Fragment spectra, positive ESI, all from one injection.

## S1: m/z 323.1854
dominant, >30%	81.070 [C6H9+] / 95.086 [C7H11+] / 99.044 [C5H7O2+] / 107.086 [C8H11+] / 109.065 [C7H9O+] / 119.086 [C9H11+] / 121.101 [C9H13+] / 133.101 [C10H13+] / 137.060 [C8H9O2+] / 159.117 [C12H15+] / 259.169 [C17H23O2+ loss of CH2O2 + H2O] / 287.164 [C18H23O3+ loss of 2 H2O] / 305.175 [C18H25O4+ loss of H2O] / 323.184 [C18H27O5+ (precursor)]
intermediate, 5-30%	93.070 [C7H9+] / 151.076 [C9H11O2+] / 245.154 [C16H21O2+ loss of C2H6O3] / 305.139
Best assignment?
Ion formula C18H27O5+; adduct and structure open. (p = 0.97). Eluted at 6.9 min.
Possible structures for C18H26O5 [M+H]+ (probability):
  C=CCCC1C(=O)OC2OC3(C)CCC4C(C)CCC1C24OO3, p=7%
  CC(=CC(=O)O)C=C(C)CC(C)C=CCCC1OC(=O)C1CO, p=5%
  not listed, p=88%

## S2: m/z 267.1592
dominant, >30%	93.070 [C7H9+] / 95.086 [C7H11+] / 105.070 [C8H9+] / 107.086 [C8H11+] / 109.101 [C8H13+] / 119.086 [C9H11+] / 121.101 [C9H13+] / 133.101 [C10H13+] / 147.117 [C11H15+] / 151.076 [C9H11O2+] / 151.112 [C10H15O+] / 189.127 [C13H17O+ loss of C2H6O3] / 193.086 [C11H13O3+ loss of C4H10O] / 207.138 [C13H19O2+ loss of C2H4O2] / 221.154 [C14H21O2+ loss of CH2O2] / 231.138 [C15H19O2+ loss of 2 H2O] / 249.149 [C15H21O3+ loss of H2O] / 267.159 [C15H23O4+ (precursor)]
Annotation?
Ion formula C15H23O4+; adduct and structure open. (p = 1.00). Eluted at 6.9 min.

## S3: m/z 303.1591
dominant, >30%	79.054 [C6H7+] / 81.070 [C6H9+] / 91.054 [C7H7+] / 93.070 [C7H9+] / 95.086 [C7H11+] / 105.070 [C8H9+] / 117.070 [C9H9+] / 119.086 [C9H11+] / 128.062 [C10H8+•] / 129.070 [C10H9+] / 131.086 [C10H11+] / 143.086 [C11H11+] / 155.086 [C12H11+] / 157.101 [C12H13+] / 165.070 [C13H9+] / 167.086 [C13H11+] / 181.101 [C14H13+] / 303.159 [C18H23O4+ (precursor)]
What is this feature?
Ion formula C18H23O4+; adduct and structure open. (p = 1.00). Eluted at 6.9 min.

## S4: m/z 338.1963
dominant, >30%	204.138 [C13H18NO+] / 338.197 [C18H28NO5+ (precursor)]
intermediate, 5-30%	99.044 [C5H7O2+] / 119.086 [C9H11+] / 216.138 [C14H18NO+] / 235.132 [C14H19O3+] / 257.154 [C17H21O2+ loss of CH7NO3] / 261.149 [C16H21O3+ loss of C2H7NO2] / 275.129 [C16H19O4+ loss of C2H9NO] / 275.165 [C17H23O3+ loss of CH5NO2] / 285.149 [C18H21O3+ loss of 2 H2O + NH3] / 303.124 / 303.160 [C18H23O4+ loss of H2O + NH3] / 307.121 / 315.117 / 320.188 / 321.134 / 321.171 [C18H25O5+ loss of NH3]
Best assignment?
Ion formula C18H28NO5+; adduct and structure open. (p = 1.00). Eluted at 6.9 min.

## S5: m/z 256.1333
dominant, >30%	91.054 [C7H7+] / 105.034 [C7H5O+] / 117.070 [C9H9+]
intermediate, 5-30%	95.049 [C6H7O+] / 134.096 [C9H12N+] / 175.111 / 179.107 / 193.123 / 203.107 / 221.118 / 221.153 / 238.123 [C16H16NO+ loss of H2O] / 239.128 / 256.133 [C16H18NO2+ (precursor)]
minor, <5%	81.070 / 107.086 / 121.065 / 239.107 [C16H15O2+ loss of NH3]
What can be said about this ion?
Formula C16H17NO2, ion [M+H]+. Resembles N-Benzoyl-L-phenylalaninol (O=C(NC(CO)Cc1ccccc1)c1ccccc1) but not peak for peak; possibly an isomer. (Benzene and substituted derivatives). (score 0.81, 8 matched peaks). Eluted at 6.9 min.

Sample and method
Source given for the study: environmental samples
Acquired on: Q Exactive
Study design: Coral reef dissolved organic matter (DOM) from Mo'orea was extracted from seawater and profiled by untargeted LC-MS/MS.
Method: Q Exactive LC-MS/MS, PPL extract
Material: seawater DOM (PPL extract)
Setting: coral reef, Mo'orea
Title: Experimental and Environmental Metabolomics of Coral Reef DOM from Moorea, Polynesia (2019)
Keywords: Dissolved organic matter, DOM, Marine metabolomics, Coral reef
